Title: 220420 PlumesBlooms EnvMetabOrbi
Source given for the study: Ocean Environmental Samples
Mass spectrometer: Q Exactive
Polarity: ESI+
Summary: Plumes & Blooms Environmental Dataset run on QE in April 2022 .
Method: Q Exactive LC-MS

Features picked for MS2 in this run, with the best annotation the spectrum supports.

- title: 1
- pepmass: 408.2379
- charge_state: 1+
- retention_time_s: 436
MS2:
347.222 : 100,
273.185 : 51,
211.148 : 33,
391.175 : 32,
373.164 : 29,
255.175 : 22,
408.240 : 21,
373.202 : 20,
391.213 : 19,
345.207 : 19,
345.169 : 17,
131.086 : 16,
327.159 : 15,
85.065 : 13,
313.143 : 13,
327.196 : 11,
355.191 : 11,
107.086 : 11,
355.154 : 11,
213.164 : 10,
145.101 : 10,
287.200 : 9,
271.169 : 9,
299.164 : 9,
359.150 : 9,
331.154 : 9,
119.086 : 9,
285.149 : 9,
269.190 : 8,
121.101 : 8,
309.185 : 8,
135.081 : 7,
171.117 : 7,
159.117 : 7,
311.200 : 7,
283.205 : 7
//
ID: Peaks explained: 347.222 C21H31O4+, 273.185 C18H25O2+. Likely formula C22H30O6 ([M+NH4]+, ion C22H34NO6+). (p = 0.98)

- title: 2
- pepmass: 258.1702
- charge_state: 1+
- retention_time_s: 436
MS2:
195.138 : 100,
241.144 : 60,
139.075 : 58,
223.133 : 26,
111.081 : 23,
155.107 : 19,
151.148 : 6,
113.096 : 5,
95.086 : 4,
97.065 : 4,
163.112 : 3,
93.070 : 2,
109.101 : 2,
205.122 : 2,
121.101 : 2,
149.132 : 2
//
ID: Main product ions: 241.144 C13H21O4+, 223.133 C13H19O3+, 195.138 C12H19O2+, 155.107 C9H15O2+, 139.075 C8H11O2+, 111.081 C7H11O+. Composition C13H24NO4+; not identified further. (p = 1.00)

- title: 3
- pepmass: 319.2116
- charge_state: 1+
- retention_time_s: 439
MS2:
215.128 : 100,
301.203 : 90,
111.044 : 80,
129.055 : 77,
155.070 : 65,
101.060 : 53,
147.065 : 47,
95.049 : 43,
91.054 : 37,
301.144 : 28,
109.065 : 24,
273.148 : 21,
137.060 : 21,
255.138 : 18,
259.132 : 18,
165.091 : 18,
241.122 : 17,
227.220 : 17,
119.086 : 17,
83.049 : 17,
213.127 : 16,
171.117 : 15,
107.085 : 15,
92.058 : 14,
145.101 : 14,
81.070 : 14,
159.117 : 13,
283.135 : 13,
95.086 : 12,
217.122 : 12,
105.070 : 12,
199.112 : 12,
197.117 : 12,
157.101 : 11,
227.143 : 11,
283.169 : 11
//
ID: Assigned ions: 215.128 C11H19O4+, 155.070 C8H11O3+, 147.065 C6H11O4+, 129.055 C6H9O3+, 111.044 C6H7O2+, 101.060 C5H9O2+. Likely formula C16H30O6 ([M+H]+, ion C16H31O6+). Class: Fatty Acyls. (p = 0.96).
Chance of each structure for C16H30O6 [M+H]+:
  bis(3-hydroxy-2,2-dimethylpropyl) hexanedioate, CC(C)(CO)COC(=O)CCCCC(=O)OCC(C)(C)CO, p=15%
  bis(5-hydroxypentyl) hexanedioate, O=C(CCCCC(=O)OCCCCCO)OCCCCCO, p=8%
  bis(2-hydroxypentyl) hexanedioate, CCCC(O)COC(=O)CCCCC(=O)OCC(O)CCC, p=5%
  none of these, p=72%

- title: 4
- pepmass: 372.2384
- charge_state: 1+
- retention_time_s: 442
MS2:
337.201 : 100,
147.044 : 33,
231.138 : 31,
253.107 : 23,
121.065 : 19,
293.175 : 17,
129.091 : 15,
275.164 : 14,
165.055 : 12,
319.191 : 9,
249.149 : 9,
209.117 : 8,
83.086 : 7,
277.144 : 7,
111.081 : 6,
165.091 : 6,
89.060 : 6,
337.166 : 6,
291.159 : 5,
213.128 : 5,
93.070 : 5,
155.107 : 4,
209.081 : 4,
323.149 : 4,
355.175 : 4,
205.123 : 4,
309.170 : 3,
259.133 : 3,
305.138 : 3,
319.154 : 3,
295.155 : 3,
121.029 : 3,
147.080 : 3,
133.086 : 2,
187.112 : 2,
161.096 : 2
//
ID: Main product ions: 337.201 C19H29O5+, 147.044 C9H7O2+, 121.065 C8H9O+. Likely formula C19H30O6 ([M+NH4]+, ion C19H34NO6+). Class: Organooxygen compounds. (p = 0.94)

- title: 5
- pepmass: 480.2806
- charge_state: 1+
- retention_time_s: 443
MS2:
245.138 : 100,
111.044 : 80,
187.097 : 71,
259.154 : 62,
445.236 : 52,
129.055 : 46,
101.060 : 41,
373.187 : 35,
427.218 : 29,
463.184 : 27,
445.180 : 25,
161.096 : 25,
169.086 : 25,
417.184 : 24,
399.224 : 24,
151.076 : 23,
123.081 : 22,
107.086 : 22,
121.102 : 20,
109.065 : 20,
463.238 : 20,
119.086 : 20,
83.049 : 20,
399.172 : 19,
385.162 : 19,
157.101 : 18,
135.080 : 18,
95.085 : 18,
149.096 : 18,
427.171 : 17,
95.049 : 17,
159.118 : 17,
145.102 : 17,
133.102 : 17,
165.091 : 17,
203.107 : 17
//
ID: Peaks explained: 245.138 C12H21O5+, 187.097 C9H15O4+, 111.044 C6H7O2+. Likely formula C22H38O10 ([M+NH4]+, ion C22H42NO10+). (p = 0.94)

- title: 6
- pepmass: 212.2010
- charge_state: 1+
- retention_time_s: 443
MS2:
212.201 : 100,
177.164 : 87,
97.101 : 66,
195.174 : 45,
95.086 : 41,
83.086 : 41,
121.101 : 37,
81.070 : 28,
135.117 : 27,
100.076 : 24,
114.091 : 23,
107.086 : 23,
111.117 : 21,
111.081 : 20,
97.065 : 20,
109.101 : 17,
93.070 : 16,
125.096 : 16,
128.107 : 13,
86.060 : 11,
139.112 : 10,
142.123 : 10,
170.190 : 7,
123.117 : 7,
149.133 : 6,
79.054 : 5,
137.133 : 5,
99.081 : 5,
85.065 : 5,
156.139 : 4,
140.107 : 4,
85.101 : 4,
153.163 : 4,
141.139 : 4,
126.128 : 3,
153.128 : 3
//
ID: Main product ions: 177.164 C13H21+, 97.101 C7H13+. Composition C13H26NO+; not identified further. (p = 0.99)

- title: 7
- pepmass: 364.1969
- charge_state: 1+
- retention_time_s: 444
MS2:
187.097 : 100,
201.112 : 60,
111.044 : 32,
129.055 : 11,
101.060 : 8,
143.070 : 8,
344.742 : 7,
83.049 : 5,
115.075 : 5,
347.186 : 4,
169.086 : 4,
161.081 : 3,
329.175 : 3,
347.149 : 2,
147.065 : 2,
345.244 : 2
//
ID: Fragments: 201.112 C10H17O4+, 187.097 C9H15O4+, 129.055 C6H9O3+, 111.044 C6H7O2+. Likely formula C16H26O8 ([M+NH4]+, ion C16H30NO8+). Class: Carboxylic acids and derivatives. (p = 0.99)

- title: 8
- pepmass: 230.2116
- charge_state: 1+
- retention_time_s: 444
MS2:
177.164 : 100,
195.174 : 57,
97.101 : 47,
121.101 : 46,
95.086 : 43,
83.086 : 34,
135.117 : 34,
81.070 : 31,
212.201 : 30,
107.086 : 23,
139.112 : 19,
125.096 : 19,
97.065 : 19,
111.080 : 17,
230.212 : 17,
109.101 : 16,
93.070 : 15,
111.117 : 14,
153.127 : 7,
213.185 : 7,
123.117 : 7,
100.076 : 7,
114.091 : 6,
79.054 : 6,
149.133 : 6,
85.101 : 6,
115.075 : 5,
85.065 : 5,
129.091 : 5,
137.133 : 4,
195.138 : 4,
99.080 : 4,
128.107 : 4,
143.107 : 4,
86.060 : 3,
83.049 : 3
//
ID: Main product ions: 195.174 C13H23O+, 177.164 C13H21+, 97.101 C7H13+. Composition C13H28NO2+; not identified further. Class: Fatty Acyls. (p = 0.99)

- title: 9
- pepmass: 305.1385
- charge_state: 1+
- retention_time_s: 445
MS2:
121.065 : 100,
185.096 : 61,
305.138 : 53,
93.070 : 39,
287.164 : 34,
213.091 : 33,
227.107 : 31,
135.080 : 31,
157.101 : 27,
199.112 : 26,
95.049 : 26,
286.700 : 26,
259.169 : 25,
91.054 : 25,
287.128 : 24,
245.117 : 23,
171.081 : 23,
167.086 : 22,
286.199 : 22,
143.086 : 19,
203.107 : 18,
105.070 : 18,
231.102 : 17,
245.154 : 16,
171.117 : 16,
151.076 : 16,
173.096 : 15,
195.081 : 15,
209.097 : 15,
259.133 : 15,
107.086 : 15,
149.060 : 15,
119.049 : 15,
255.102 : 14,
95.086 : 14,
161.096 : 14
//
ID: Fragment formulas: 185.096 C13H13O+, 121.065 C8H9O+. Composition C17H21O5+; not identified further. (p = 1.00)

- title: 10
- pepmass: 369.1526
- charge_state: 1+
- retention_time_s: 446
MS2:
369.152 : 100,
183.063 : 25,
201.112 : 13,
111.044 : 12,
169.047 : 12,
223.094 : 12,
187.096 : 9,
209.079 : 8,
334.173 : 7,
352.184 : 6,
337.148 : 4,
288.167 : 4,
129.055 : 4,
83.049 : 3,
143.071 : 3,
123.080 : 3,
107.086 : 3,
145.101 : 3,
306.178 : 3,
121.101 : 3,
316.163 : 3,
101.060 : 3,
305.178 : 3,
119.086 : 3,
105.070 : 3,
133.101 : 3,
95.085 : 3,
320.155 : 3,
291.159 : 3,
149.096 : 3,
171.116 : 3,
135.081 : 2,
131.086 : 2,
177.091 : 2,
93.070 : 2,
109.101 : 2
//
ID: Likely formula C16H26O8 ([M+Na]+, ion C16H26NaO8+). Class: Carboxylic acids and derivatives. (p = 0.95)

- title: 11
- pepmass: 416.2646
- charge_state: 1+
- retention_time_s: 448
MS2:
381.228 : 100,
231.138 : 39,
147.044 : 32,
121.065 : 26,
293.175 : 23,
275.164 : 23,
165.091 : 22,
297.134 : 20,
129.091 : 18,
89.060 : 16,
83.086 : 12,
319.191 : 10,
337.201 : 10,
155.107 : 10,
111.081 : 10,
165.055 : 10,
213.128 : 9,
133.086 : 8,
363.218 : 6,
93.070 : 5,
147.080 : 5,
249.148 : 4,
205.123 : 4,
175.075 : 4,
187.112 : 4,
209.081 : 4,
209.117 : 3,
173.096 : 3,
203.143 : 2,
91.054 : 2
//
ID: Main product ions: 381.228 C21H33O6+, 165.091 C10H13O2+, 147.044 C9H7O2+, 129.091 C7H13O2+, 121.065 C8H9O+, 89.060 C4H9O2+. Likely formula C21H34O7 ([M+NH4]+, ion C21H38NO7+). Class: Organooxygen compounds. (p = 0.97)

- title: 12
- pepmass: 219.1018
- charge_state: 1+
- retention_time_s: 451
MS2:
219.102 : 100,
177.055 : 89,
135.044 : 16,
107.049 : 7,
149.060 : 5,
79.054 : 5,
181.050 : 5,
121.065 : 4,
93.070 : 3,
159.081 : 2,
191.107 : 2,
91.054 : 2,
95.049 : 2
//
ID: Main product ions: 177.055 C10H9O3+, 149.060 C9H9O2+, 135.044 C8H7O2+, 121.065 C8H9O+, 107.049 C7H7O+, 79.054 C6H7+. Composition C13H15O3+; not identified further. (p = 1.00)

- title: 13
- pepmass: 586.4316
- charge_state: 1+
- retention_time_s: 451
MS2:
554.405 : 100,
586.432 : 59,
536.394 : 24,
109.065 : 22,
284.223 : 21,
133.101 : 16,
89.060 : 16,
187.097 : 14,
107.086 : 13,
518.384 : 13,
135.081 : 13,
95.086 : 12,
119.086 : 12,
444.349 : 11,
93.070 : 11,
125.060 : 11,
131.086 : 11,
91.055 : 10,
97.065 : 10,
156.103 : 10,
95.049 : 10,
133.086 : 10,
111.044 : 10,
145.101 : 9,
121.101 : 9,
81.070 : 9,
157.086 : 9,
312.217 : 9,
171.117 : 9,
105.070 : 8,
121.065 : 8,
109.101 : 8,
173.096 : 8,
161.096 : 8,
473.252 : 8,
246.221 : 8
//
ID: Main product ions: 554.405 C31H56NO7+, 536.394 C31H54NO6+, 284.223 C16H30NO3+, 187.097 C9H15O4+, 133.101 C10H13+, 109.065 C7H9O+. Likely formula C32H59NO8 ([M+H]+, ion C32H60NO8+). (p = 0.93)

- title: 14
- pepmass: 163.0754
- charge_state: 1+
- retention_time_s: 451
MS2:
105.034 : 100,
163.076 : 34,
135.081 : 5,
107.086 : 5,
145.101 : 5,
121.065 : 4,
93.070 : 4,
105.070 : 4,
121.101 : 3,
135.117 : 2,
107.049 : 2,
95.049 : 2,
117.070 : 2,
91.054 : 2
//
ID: Peaks explained: 135.081 C9H11O+, 121.065 C8H9O+, 107.086 C8H11+, 105.070 C8H9+, 105.034 C7H5O+, 93.070 C7H9+. Composition C10H11O2+; not identified further. (p = 1.00)

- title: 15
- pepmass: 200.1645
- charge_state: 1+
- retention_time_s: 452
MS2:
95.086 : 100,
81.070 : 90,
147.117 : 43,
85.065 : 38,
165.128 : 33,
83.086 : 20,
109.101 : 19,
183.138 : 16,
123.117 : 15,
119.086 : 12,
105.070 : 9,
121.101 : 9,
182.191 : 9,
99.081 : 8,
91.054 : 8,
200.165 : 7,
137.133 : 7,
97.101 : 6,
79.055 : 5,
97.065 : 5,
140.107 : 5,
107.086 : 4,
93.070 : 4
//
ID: Assigned ions: 165.128 C11H17O+, 147.117 C11H15+, 95.086 C7H11+, 85.065 C5H9O+, 83.086 C6H11+, 81.070 C6H9+. Composition C11H22NO2+; not identified further. (p = 0.96)

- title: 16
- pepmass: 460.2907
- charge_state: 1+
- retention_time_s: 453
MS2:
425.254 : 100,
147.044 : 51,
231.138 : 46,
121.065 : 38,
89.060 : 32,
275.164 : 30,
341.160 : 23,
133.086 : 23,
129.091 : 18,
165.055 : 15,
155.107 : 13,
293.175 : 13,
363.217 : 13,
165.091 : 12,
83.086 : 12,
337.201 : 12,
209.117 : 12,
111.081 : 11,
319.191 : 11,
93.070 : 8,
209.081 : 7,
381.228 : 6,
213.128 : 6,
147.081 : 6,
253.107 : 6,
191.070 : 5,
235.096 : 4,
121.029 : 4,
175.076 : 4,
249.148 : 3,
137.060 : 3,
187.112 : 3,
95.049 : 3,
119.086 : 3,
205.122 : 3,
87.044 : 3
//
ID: Assigned ions: 425.254 C23H37O7+, 231.138 C15H19O2+, 147.044 C9H7O2+, 133.086 C6H13O3+, 121.065 C8H9O+, 89.060 C4H9O2+. Likely formula C23H38O8 ([M+NH4]+, ion C23H42NO8+). Class: Organooxygen compounds. (p = 0.97)

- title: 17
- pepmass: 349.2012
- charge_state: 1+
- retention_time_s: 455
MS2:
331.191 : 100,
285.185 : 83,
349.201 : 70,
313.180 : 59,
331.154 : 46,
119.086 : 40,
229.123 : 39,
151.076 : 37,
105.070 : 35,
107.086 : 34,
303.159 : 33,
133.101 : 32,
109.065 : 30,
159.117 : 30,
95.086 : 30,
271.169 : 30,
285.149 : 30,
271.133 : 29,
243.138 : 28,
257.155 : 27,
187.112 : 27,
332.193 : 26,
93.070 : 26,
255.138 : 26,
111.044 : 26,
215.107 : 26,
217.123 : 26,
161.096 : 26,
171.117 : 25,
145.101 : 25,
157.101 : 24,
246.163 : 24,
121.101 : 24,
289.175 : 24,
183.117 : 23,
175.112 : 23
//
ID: Fragment formulas: 331.191 C20H27O4+, 313.180 C20H25O3+, 285.185 C19H25O2+, 229.123 C15H17O2+, 151.076 C9H11O2+, 119.086 C9H11+. Composition C20H29O5+; not identified further. (p = 1.00)

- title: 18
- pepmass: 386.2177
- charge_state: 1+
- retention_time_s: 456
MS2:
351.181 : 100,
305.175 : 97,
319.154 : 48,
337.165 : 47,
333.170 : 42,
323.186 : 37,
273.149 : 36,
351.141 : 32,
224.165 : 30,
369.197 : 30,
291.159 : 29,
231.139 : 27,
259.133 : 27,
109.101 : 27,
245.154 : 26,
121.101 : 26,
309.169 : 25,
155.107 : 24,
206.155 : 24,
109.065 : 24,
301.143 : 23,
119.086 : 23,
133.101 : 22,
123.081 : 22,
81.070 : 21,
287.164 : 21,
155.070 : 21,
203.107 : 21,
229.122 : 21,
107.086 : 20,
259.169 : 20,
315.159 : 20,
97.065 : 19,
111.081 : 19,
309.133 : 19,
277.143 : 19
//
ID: Fragment formulas: 351.181 C19H27O6+, 337.165 C18H25O6+, 319.154 C18H23O5+, 305.175 C18H25O4+. Composition C19H32NO7+; not identified further. (p = 1.00)
